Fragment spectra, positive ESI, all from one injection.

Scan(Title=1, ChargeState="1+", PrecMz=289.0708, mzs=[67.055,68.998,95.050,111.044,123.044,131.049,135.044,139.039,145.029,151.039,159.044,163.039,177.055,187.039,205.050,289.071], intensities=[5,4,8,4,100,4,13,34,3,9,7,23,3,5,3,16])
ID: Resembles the [M+H]+ spectrum of 3`,4,4`,5,7-Pentahydroxyflavan (Oc1cc(O)c2c(c1)OC(c1ccc(O)c(O)c1)CC2O, m/z 291.0863); the precursor differs by -H2. (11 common, 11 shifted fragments) That gives C15H12O6 ([M+H]+). Probably two fewer hydrogens (one more ring or double bond); the site is not known. The formula is firmer than the structure. CE 27.5.

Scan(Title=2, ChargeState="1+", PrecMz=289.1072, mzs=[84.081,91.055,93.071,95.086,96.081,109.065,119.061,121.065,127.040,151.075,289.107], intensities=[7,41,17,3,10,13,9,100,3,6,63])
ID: Ion C16H17O5+, likely [M+H]+ of C16H16O5; structure open. (p = 0.93). CE 27.5.

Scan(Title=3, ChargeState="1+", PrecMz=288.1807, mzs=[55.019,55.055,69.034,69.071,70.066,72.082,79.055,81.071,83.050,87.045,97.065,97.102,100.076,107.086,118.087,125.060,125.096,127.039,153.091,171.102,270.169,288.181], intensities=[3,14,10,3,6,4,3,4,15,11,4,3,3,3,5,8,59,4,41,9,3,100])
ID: Composition C14H26NO5+; not identified further. (p = 0.97). CE 27.5.

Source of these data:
Organism listed for the study: Stemona japonica
MS platform: Q Exactive
Data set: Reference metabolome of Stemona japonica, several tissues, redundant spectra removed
